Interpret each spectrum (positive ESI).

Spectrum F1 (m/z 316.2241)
316.2240 100 C18H31NNaO2+ (precursor)
150.0629 14
149.0594 16 C9H9O2+
127.1117 3 C8H15O+
123.1166 3 C9H15+
119.0855 3 C9H11+
109.1012 6 C8H13+
105.0336 4 C7H5O+
97.1015 5 C7H13+
95.0859 7 C7H11+
83.0859 5 C6H11+
81.0704 7 C6H9+
69.0704 6 C5H9+
57.0706 6 C4H9+
-> Composition C18H31NNaO2+; not identified further. Another ion of the same compound would help confirm this. Confidence 0.97. RT 5.1 min.

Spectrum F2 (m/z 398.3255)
398.3257 36 C23H44NO4+ (precursor)
85.0288 100 C4H5O2+
60.0815 12 C3H10N+
-> CAR 16:1, C23H43NO4, [M+H]+; acylcarnitine by its class-specific fragments. RT 5.1 min.

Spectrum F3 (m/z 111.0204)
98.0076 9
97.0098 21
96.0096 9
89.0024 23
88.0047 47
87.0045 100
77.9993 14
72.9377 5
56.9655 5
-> Unassigned. RT 5.2 min.

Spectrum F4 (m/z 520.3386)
185.0765 6
184.0730 100 C5H15NO4P+
124.9997 5 C2H6O4P+
104.1072 61 C5H14NO+
86.0968 14 C5H12N+
60.0814 5 C3H10N+
-> Fragments are those of a lysophosphatidylcholine. Mass fits LPC 18:2, C26H50NO7P, as [M+H]+. RT 5.1 min.

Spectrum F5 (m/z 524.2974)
340.2922 27
339.2888 100 C21H39O3+
184.0731 11 C5H15NO4P+
135.1167 8 C10H15+
121.1012 8 C9H13+
109.1013 7 C8H13+
97.1015 9 C7H13+
95.0858 12 C7H11+
88.0397 6 C3H6NO2+
83.0860 13 C6H11+
81.0704 12 C6H9+
69.0705 14 C5H9+
67.0548 8 C5H7+
57.0706 6 C4H9+
-> Likely formula C24H46NO9P ([M+H]+, ion C24H47NO9P+). Confidence 1.00. RT 5.3 min.

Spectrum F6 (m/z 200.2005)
200.2006 100 C12H26NO+ (precursor)
159.9690 4
146.9612 3
135.9453 4
131.9742 10
128.9507 10
128.1432 9 C8H18N+ (C4H8O lost)
116.1072 3 C6H14NO+ (C6H12 lost)
115.9794 3
102.0916 7 C5H12NO+ (C7H14 lost)
95.0859 4 C7H11+
88.0761 15 C4H10NO+
74.0606 3 C3H8NO+
57.0706 7 C4H9+
-> Likely formula C12H25NO ([M+H]+, ion C12H26NO+). Confidence 0.92. RT 5.2 min.

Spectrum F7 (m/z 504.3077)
364.2919 33
363.2888 100 C23H39O3+
332.2938 17
145.1011 12 C11H13+
121.1012 13 C9H13+
119.0857 12 C9H11+
109.1013 12 C8H13+
107.0858 17 C8H11+
95.0859 35 C7H11+
93.0703 20 C7H9+
81.0704 32 C6H9+
79.0547 13 C6H7+
67.0549 18 C5H7+
62.0608 73 C2H8NO+
-> lysophosphatidylethanolamine; LPE 20:3; C25H46NO7P; [M+H]+. RT 5.2 min.

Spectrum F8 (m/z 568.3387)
385.2727 10 C25H37O3+
184.0729 100 C5H15NO4P+
131.0853 6 C10H11+
106.0500 17 C3H8NO3+
105.0700 6 C8H9+
98.9844 11 H4O4P+
93.0702 7 C7H9+
91.0545 8 C7H7+
88.0396 30 C3H6NO2+
86.0968 12 C5H12N+
81.0703 5 C6H9+
79.0547 8 C6H7+
67.0548 6 C5H7+
60.0450 5 C2H6NO+
-> [M+H]+ of LPC 22:6, C30H50NO7P (rule-based lipid annotation). RT 5.1 min.

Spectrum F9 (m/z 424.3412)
424.3413 30 C25H46NO4+ (precursor)
144.1019 4 C7H14NO2+
95.0859 5 C7H11+
86.0322 4
85.0289 100 C4H5O2+
83.0860 6 C6H11+
69.0705 8 C5H9+
60.0815 16 C3H10N+
-> Composition C25H46NO4+; not identified further. Confidence 1.00. RT 5.3 min.

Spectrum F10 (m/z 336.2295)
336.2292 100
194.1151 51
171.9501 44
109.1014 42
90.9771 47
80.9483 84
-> Unknown. RT 5.2 min.

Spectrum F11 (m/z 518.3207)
518.3214 7 C24H50NNaO7P+ (precursor)
460.2494 5
459.2473 23 C21H41NaO7P+ (C3H9N lost)
314.2761 10
313.2729 37 C19H37O3+
184.0730 30
146.9815 100 C2H5NaO4P+
104.1072 29 C5H14NO+
95.0859 8 C7H11+
86.0968 46 C5H12N+
85.1016 6 C6H13+
81.0703 7 C6H9+
71.0861 10 C5H11+
57.0706 13 C4H9+
-> C24H50NO7P, seen as [M+Na]+: LPC 16:0. RT 5.2 min.

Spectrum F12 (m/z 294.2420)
277.2155 51 C18H29O2+ (NH3 lost)
196.1694 29 C12H22NO+ (C6H10O lost)
179.1428 39 C12H19O+
161.1322 43 C12H17+
151.1114 45 C10H15O+
135.1167 39 C10H15+
121.1013 33 C9H13+
99.0807 53 C6H11O+
95.0859 58 C7H11+
93.0703 31 C7H9+
83.0860 43 C6H11+
81.0704 39 C6H9+
71.0861 100 C5H11+
67.0549 27 C5H7+
-> Composition C18H32NO2+; not identified further. Confidence 1.00. RT 5.1 min.

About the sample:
Organism: Homo sapiens
Acquired on: Q Exactive
Study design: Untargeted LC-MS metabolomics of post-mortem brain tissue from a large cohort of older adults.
Material: brain tissue
Data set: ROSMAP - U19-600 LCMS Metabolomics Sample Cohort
